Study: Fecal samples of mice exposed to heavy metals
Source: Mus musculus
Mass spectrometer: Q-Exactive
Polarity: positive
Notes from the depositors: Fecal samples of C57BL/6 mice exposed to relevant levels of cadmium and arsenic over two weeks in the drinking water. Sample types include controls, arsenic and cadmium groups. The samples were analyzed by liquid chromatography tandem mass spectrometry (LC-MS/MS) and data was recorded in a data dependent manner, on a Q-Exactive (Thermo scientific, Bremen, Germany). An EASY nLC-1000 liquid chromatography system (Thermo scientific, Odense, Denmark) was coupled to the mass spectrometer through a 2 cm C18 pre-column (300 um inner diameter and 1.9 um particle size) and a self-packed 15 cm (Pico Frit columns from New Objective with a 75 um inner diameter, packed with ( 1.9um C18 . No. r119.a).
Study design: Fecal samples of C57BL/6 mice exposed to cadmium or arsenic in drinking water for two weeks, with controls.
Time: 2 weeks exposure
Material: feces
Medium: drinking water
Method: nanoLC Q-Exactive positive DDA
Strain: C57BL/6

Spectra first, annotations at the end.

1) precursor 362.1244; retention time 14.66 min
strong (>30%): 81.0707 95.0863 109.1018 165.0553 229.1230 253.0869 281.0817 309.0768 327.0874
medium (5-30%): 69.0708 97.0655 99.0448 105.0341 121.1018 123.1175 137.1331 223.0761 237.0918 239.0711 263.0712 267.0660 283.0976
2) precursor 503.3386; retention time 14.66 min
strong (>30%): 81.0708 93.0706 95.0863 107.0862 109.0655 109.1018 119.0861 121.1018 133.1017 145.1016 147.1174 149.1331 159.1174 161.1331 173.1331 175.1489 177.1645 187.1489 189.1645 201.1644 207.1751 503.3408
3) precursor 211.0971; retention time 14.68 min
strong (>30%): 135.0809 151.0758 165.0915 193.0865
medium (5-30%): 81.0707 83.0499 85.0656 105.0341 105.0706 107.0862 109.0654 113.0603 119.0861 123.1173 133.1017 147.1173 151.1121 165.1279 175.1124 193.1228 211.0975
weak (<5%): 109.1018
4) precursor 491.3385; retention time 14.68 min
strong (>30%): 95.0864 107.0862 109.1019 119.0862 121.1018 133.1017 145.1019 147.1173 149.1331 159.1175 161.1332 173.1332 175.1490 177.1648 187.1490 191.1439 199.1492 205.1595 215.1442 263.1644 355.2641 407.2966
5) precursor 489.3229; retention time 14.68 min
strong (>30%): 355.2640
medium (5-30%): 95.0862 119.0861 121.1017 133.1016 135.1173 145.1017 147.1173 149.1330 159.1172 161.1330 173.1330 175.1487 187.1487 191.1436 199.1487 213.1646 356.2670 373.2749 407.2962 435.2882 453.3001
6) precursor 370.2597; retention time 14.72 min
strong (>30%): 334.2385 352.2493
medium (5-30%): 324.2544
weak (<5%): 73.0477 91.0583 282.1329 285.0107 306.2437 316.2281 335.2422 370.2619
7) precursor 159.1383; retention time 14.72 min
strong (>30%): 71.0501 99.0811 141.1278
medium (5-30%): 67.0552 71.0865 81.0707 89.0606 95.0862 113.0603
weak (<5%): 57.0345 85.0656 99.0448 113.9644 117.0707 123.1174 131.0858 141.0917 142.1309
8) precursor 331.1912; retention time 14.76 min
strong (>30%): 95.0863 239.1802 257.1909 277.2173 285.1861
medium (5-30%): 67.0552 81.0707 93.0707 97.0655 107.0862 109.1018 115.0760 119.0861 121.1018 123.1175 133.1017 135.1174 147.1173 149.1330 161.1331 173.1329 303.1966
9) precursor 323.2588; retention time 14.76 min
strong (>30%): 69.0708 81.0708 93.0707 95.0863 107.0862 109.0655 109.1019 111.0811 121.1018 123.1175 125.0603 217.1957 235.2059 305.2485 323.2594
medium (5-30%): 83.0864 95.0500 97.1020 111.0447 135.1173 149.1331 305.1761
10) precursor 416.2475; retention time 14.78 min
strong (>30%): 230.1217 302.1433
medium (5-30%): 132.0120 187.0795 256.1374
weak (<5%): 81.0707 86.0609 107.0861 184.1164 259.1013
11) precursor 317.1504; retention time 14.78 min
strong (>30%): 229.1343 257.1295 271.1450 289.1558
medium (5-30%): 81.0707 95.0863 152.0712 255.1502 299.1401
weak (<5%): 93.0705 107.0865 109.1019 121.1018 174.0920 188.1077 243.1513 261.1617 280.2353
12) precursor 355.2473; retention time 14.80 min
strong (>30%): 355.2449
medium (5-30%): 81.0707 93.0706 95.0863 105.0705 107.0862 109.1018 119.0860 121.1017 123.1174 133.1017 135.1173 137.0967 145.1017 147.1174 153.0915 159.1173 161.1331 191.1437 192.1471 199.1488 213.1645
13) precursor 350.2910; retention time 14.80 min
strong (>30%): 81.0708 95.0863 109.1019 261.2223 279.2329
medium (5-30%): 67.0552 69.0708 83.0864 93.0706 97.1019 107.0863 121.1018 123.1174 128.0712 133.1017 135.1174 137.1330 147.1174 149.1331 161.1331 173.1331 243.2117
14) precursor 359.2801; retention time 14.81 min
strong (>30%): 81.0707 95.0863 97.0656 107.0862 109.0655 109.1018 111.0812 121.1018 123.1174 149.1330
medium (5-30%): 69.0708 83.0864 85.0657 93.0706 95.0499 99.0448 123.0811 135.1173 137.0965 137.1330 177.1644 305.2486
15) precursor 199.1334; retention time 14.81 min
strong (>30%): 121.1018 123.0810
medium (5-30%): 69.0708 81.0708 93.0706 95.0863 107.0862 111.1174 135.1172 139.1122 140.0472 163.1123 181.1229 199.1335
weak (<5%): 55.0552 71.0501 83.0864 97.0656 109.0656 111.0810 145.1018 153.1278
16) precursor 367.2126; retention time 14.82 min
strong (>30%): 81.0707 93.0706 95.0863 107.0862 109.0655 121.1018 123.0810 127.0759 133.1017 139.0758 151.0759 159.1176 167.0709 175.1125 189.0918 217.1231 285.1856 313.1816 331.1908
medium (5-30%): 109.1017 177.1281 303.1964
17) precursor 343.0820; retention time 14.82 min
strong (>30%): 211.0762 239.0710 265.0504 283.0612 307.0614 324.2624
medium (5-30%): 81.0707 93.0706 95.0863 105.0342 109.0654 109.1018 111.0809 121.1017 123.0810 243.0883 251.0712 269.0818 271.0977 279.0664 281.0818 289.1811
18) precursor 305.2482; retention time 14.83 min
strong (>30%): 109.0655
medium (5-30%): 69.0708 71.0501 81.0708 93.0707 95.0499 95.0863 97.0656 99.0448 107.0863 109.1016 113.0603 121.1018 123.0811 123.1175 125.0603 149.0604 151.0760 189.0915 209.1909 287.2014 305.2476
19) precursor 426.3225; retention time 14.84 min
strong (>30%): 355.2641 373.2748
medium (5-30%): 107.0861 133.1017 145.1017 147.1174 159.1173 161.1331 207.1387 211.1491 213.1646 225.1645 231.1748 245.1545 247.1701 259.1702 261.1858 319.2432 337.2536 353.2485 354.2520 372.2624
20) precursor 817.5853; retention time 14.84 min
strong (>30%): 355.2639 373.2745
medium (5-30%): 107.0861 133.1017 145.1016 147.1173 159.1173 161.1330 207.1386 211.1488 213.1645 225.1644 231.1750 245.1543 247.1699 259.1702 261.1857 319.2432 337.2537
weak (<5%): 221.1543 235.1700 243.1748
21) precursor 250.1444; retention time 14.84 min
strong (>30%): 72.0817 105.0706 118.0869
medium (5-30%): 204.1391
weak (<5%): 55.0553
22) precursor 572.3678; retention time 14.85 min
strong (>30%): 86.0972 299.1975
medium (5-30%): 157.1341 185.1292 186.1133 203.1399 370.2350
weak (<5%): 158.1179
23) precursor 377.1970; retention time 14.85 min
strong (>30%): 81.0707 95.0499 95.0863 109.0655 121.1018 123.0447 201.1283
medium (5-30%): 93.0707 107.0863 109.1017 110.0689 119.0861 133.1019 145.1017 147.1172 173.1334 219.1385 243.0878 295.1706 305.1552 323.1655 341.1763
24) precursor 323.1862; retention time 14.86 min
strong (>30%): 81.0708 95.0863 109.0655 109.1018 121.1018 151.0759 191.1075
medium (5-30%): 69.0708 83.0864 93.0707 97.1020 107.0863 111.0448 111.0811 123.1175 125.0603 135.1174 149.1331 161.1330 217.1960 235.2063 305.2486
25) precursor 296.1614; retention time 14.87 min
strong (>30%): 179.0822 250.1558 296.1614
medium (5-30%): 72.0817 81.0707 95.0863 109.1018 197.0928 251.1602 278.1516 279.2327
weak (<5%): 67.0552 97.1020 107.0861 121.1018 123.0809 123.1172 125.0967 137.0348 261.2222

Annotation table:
1 (362.1244): C18H20NO7+; most likely C18H16O7 as [M+NH4]+. No structure assigned.
Annotated peaks: 69.0708: C5H9+ | 81.0707: C6H9+ | 95.0863: C7H11+ | 97.0655: C6H9O+ | 99.0448: C5H7O2+ | 105.0341: C7H5O+ | 109.1018: C8H13+ | 121.1018: C9H13+ | 123.1175: C9H15+ | 165.0553: C9H9O3+ | 223.0761: C15H11O2+ | 229.1230: C15H17O2+ | 237.0918: C16H13O2+ | 239.0711: C15H11O3+ | 253.0869: C16H13O3+ | 263.0712: C17H11O3+ | 267.0660: C16H11O4+ | 281.0817: C17H13O4+ | 283.0976: C17H15O4+ | 309.0768: C18H13O5+ | 327.0874: C18H15O6+
2 (503.3386): Composition C30H47O6+; not identified further.
Annotated peaks: 81.0708: C6H9+ | 93.0706: C7H9+ | 95.0863: C7H11+ | 107.0862: C8H11+ | 109.0655: C7H9O+ | 109.1018: C8H13+ | 119.0861: C9H11+ | 121.1018: C9H13+ | 133.1017: C10H13+ | 145.1016: C11H13+ | 147.1174: C11H15+ | 149.1331: C11H17+ | 159.1174: C12H15+ | 161.1331: C12H17+ | 173.1331: C13H17+ | 175.1489: C13H19+ | 177.1645: C13H21+ | 187.1489: C14H19+ | 189.1645: C14H21+ | 201.1644: C15H21+ | 207.1751: C14H23O+ | 503.3408: C30H47O6+ precursor
3 (211.0971): Composition C11H15O4+; not identified further.
Annotated peaks: 81.0707: C6H9+ | 83.0499: C5H7O+ | 85.0656: C5H9O+ | 105.0341: C7H5O+ | 105.0706: C8H9+ | 107.0862: C8H11+ | 109.0654: C7H9O+ | 109.1018: C8H13+ | 113.0603: C6H9O2+ | 119.0861: C9H11+ | 123.1173: C9H15+ | 133.1017: C10H13+ | 135.0809: C9H11O+ | 151.0758: C9H11O2+ | 165.0915: C10H13O2+ | 193.0865: C11H13O3+ | 211.0975: C11H15O4+ precursor
4 (491.3385): C29H47O6+; most likely C29H46O6 as [M+H]+. No structure assigned.
Annotated peaks: 95.0864: C7H11+ | 107.0862: C8H11+ | 109.1019: C8H13+ | 119.0862: C9H11+ | 121.1018: C9H13+ | 133.1017: C10H13+ | 145.1019: C11H13+ | 147.1173: C11H15+ | 149.1331: C11H17+ | 159.1175: C12H15+ | 161.1332: C12H17+ | 173.1332: C13H17+ | 175.1490: C13H19+ | 177.1648: C13H21+ | 187.1490: C14H19+ | 191.1439: C13H19O+ | 199.1492: C15H19+ | 205.1595: C14H21O+ | 215.1442: C15H19O+ | 263.1644: C16H23O3+ | 355.2641: C24H35O2+ | 407.2966: C28H39O2+
5 (489.3229): Best ion formula, uncertain: C29H45O6+.
Annotated peaks: 95.0862: C7H11+ | 119.0861: C9H11+ | 121.1017: C9H13+ | 133.1016: C10H13+ | 135.1173: C10H15+ | 145.1017: C11H13+ | 147.1173: C11H15+ | 149.1330: C11H17+ | 159.1172: C12H15+ | 161.1330: C12H17+ | 173.1330: C13H17+ | 175.1487: C13H19+ | 187.1487: C14H19+ | 191.1436: C13H19O+ | 199.1487: C15H19+ | 213.1646: C16H21+ | 355.2640: C24H35O2+ | 373.2749: C24H37O3+ | 407.2962: C28H39O2+
6 (370.2597): Composition C20H36NO5+; not identified further.
Annotated peaks: 324.2544: C19H34NO3+ | 334.2385: C20H32NO3+ | 352.2493: C20H34NO4+ | 370.2619: C20H36NO5+ precursor
7 (159.1383): C9H19O2+; most likely C9H18O2 as [M+H]+. No structure assigned.
Ranked candidates for C9H18O2 [M+H]+: 0.18 1-hydroxynonan-4-one, CCCCCC(=O)CCCO | 0.04 1-hydroxy-7-methyloctan-4-one, CC(C)CCC(=O)CCCO | 0.78 other
Annotated peaks: 67.0552: C5H7+ | 71.0501: C4H7O+ | 71.0865: C5H11+ | 81.0707: C6H9+ | 95.0862: C7H11+ | 99.0811: C6H11O+ | 141.1278: C9H17O+
8 (331.1912): Composition C20H27O4+; not identified further.
Annotated peaks: 67.0552: C5H7+ | 81.0707: C6H9+ | 93.0707: C7H9+ | 95.0863: C7H11+ | 97.0655: C6H9O+ | 107.0862: C8H11+ | 109.1018: C8H13+ | 115.0760: C6H11O2+ | 119.0861: C9H11+ | 121.1018: C9H13+ | 123.1175: C9H15+ | 133.1017: C10H13+ | 135.1174: C10H15+ | 147.1173: C11H15+ | 149.1330: C11H17+ | 161.1331: C12H17+ | 173.1329: C13H17+ | 239.1802: C18H23+ | 257.1909: C18H25O+ | 285.1861: C19H25O2+ | 303.1966: C19H27O3+
9 (323.2588): Composition C20H35O3+; not identified further.
Annotated peaks: 69.0708: C5H9+ | 81.0708: C6H9+ | 83.0864: C6H11+ | 93.0707: C7H9+ | 95.0500: C6H7O+ | 95.0863: C7H11+ | 97.1020: C7H13+ | 107.0862: C8H11+ | 109.0655: C7H9O+ | 109.1019: C8H13+ | 111.0447: C6H7O2+ | 111.0811: C7H11O+ | 121.1018: C9H13+ | 123.1175: C9H15+ | 125.0603: C7H9O2+ | 135.1173: C10H15+ | 149.1331: C11H17+ | 217.1957: C16H25+ | 235.2059: C16H27O+ | 305.2485: C20H33O2+ | 323.2594: C20H35O3+ precursor
10 (416.2475): Level 4: C21H37NO5S | [M+H]+.
Annotated peaks: 132.0120: C4H6NO2S+ | 184.1164: C10H18NS+ | 187.0795: C9H15O2S+ | 230.1217: C11H20NO2S+ | 256.1374: C13H22NO2S+ | 259.1013: C12H19O4S+ | 302.1433: C14H24NO4S+
11 (317.1504): C17H21N2O4+; most likely C17H20N2O4 as [M+H]+. No structure assigned. Class: Tetrapyrroles and derivatives.
Ranked candidates for C17H20N2O4 [M+H]+: 0.11 CCC1=C(C)C(=O)NC1=Cc1[nH]c(C=O)c(CCC(=O)O)c1C (in silico) | 0.05 CCC1=C(C)C(=Cc2[nH]c(C=O)c(CCC(=O)O)c2C)NC1=O (in silico) | 0.84 other
Annotated peaks: 81.0707: C6H9+ | 95.0863: C7H11+ | 109.1019: C8H13+ | 152.0712: C8H10NO2+ | 229.1343: C14H17N2O+ | 243.1513: C15H19N2O+ | 255.1502: C16H19N2O+ | 257.1295: C15H17N2O2+ | 271.1450: C16H19N2O2+ | 289.1558: C16H21N2O3+ | 299.1401: C17H19N2O3+
12 (355.2473): Not annotated.
13 (350.2910): Composition C18H40NO5+; not identified further.
Annotated peaks: 67.0552: C5H7+ | 69.0708: C5H9+ | 81.0708: C6H9+ | 83.0864: C6H11+ | 93.0706: C7H9+ | 95.0863: C7H11+ | 97.1019: C7H13+ | 107.0863: C8H11+ | 109.1019: C8H13+ | 121.1018: C9H13+ | 123.1174: C9H15+ | 133.1017: C10H13+ | 135.1174: C10H15+ | 137.1330: C10H17+ | 147.1174: C11H15+ | 149.1331: C11H17+ | 161.1331: C12H17+ | 173.1331: C13H17+ | 261.2223: C18H29O+ | 279.2329: C18H31O2+
14 (359.2801): C20H39O5+; most likely C20H38O5 as [M+H]+. No structure assigned.
Annotated peaks: 69.0708: C5H9+ | 81.0707: C6H9+ | 83.0864: C6H11+ | 85.0657: C5H9O+ | 93.0706: C7H9+ | 95.0499: C6H7O+ | 95.0863: C7H11+ | 97.0656: C6H9O+ | 99.0448: C5H7O2+ | 107.0862: C8H11+ | 109.0655: C7H9O+ | 109.1018: C8H13+ | 111.0812: C7H11O+ | 121.1018: C9H13+ | 123.0811: C8H11O+ | 123.1174: C9H15+ | 135.1173: C10H15+ | 137.0965: C9H13O+ | 137.1330: C10H17+ | 149.1330: C11H17+ | 177.1644: C13H21+ | 305.2486: C20H33O2+
15 (199.1334): C11H19O3+; most likely C11H18O3 as [M+H]+. No structure assigned.
Annotated peaks: 69.0708: C5H9+ | 71.0501: C4H7O+ | 81.0708: C6H9+ | 83.0864: C6H11+ | 93.0706: C7H9+ | 95.0863: C7H11+ | 97.0656: C6H9O+ | 107.0862: C8H11+ | 111.1174: C8H15+ | 121.1018: C9H13+ | 123.0810: C8H11O+ | 135.1172: C10H15+ | 139.1122: C9H15O+ | 163.1123: C11H15O+ | 181.1229: C11H17O2+ | 199.1335: C11H19O3+ precursor
16 (367.2126): Composition C20H31O6+; not identified further.
Annotated peaks: 81.0707: C6H9+ | 93.0706: C7H9+ | 95.0863: C7H11+ | 107.0862: C8H11+ | 109.0655: C7H9O+ | 109.1017: C8H13+ | 121.1018: C9H13+ | 123.0810: C8H11O+ | 127.0759: C7H11O2+ | 133.1017: C10H13+ | 139.0758: C8H11O2+ | 151.0759: C9H11O2+ | 159.1176: C12H15+ | 167.0709: C9H11O3+ | 175.1125: C12H15O+ | 177.1281: C12H17O+ | 189.0918: C12H13O2+ | 217.1231: C14H17O2+ | 285.1856: C19H25O2+ | 303.1964: C19H27O3+ | 313.1816: C20H25O3+ | 331.1908: C20H27O4+
17 (343.0820): C18H15O7+; most likely C18H14O7 as [M+H]+. No structure assigned.
Annotated peaks: 81.0707: C6H9+ | 93.0706: C7H9+ | 105.0342: C7H5O+ | 109.0654: C7H9O+ | 211.0762: C14H11O2+ | 239.0710: C15H11O3+ | 251.0712: C16H11O3+ | 265.0504: C16H9O4+ | 269.0818: C16H13O4+ | 271.0977: C16H15O4+ | 279.0664: C17H11O4+ | 281.0818: C17H13O4+ | 283.0612: C16H11O5+ | 307.0614: C18H11O5+
18 (305.2482): Composition C20H33O2+; not identified further. Possibly an in-source product of 14.
Annotated peaks: 69.0708: C5H9+ | 71.0501: C4H7O+ | 81.0708: C6H9+ | 93.0707: C7H9+ | 95.0499: C6H7O+ | 95.0863: C7H11+ | 97.0656: C6H9O+ | 99.0448: C5H7O2+ | 107.0863: C8H11+ | 109.0655: C7H9O+ | 109.1016: C8H13+ | 113.0603: C6H9O2+ | 121.1018: C9H13+ | 123.0811: C8H11O+ | 123.1175: C9H15+ | 125.0603: C7H9O2+ | 149.0604: C9H9O2+ | 151.0760: C9H11O2+ | 209.1909: C14H25O+ | 305.2476: C20H33O2+ precursor
19 (426.3225): Level 3: C24H40O5 | [M+NH4]+ | cholic acid or isomer | CC(CCC(=O)O)C1CCC2C3C(O)CC4CC(O)CCC4(C)C3CC(O)C12C.
Annotated peaks: 107.0861: C8H11+ | 133.1017: C10H13+ | 145.1017: C11H13+ | 147.1174: C11H15+ | 159.1173: C12H15+ | 161.1331: C12H17+ | 207.1387: C13H19O2+ | 211.1491: C16H19+ | 213.1646: C16H21+ | 225.1645: C17H21+ | 337.2536: C24H33O+ | 355.2641: C24H35O2+ | 373.2748: C24H37O3+
20 (817.5853): Composition C48H81O10+; not identified further.
Ranked candidates for C24H40O5 [2M+H]+: 0.30 cholic acid, CC(CCC(=O)O)C1CCC2C3C(O)CC4CC(O)CCC4(C)C3CC(O)C12C | 0.70 other
Annotated peaks: 107.0861: C8H11+ | 133.1017: C10H13+ | 145.1016: C11H13+ | 147.1173: C11H15+ | 159.1173: C12H15+ | 161.1330: C12H17+ | 207.1386: C13H19O2+ | 211.1488: C16H19+ | 213.1645: C16H21+ | 221.1543: C14H21O2+ | 225.1644: C17H21+ | 231.1750: C16H23O+ | 235.1700: C15H23O2+ | 243.1748: C17H23O+ | 245.1543: C16H21O2+ | 247.1699: C16H23O2+ | 259.1702: C17H23O2+ | 261.1857: C17H25O2+ | 319.2432: C24H31+ | 337.2537: C24H33O+ | 355.2639: C24H35O2+ | 373.2745: C24H37O3+
21 (250.1444): Composition C14H20NO3+; not identified further.
Annotated peaks: 72.0817: C4H10N+ | 105.0706: C8H9+ | 118.0869: C5H12NO2+ | 204.1391: C13H18NO+
22 (572.3678): C27H50N5O8+; most likely C27H49N5O8 as [M+H]+. No structure assigned.
Annotated peaks: 86.0972: C5H12N+ | 157.1341: C8H17N2O+ | 158.1179: C8H16NO2+ | 185.1292: C9H17N2O2+ | 186.1133: C9H16NO3+ | 203.1399: C9H19N2O3+ | 299.1975: C15H27N2O4+ | 370.2350: C18H32N3O5+
23 (377.1970): Composition C21H29O6+; not identified further.
Annotated peaks: 81.0707: C6H9+ | 93.0707: C7H9+ | 95.0499: C6H7O+ | 95.0863: C7H11+ | 107.0863: C8H11+ | 109.0655: C7H9O+ | 109.1017: C8H13+ | 119.0861: C9H11+ | 121.1018: C9H13+ | 123.0447: C7H7O2+ | 133.1019: C10H13+ | 145.1017: C11H13+ | 147.1172: C11H15+ | 173.1334: C13H17+ | 201.1283: C14H17O+ | 219.1385: C14H19O2+ | 243.0878: C11H15O6+ | 295.1706: C20H23O2+ | 305.1552: C21H21O2+ | 323.1655: C21H23O3+ | 341.1763: C21H25O4+
24 (323.1862): C18H27O5+; most likely C18H26O5 as [M+H]+. No structure assigned.
Annotated peaks: 69.0708: C5H9+ | 81.0708: C6H9+ | 83.0864: C6H11+ | 93.0707: C7H9+ | 95.0863: C7H11+ | 97.1020: C7H13+ | 107.0863: C8H11+ | 109.0655: C7H9O+ | 109.1018: C8H13+ | 111.0448: C6H7O2+ | 111.0811: C7H11O+ | 121.1018: C9H13+ | 123.1175: C9H15+ | 125.0603: C7H9O2+ | 135.1174: C10H15+ | 149.1331: C11H17+ | 151.0759: C9H11O2+ | 161.1330: C12H17+ | 191.1075: C12H15O2+ | 217.1960: C16H25+ | 235.2063: C16H27O+
25 (296.1614): C14H22N3O4+; most likely C14H21N3O4 as [M+H]+. No structure assigned.
Annotated peaks: 72.0817: C4H10N+ | 81.0707: C6H9+ | 95.0863: C7H11+ | 107.0861: C8H11+ | 109.1018: C8H13+ | 137.0348: C6H5N2O2+ | 179.0822: C9H11N2O2+ | 197.0928: C9H13N2O3+ | 250.1558: C13H20N3O2+ | 278.1516: C14H20N3O3+ | 296.1614: C14H22N3O4+ precursor
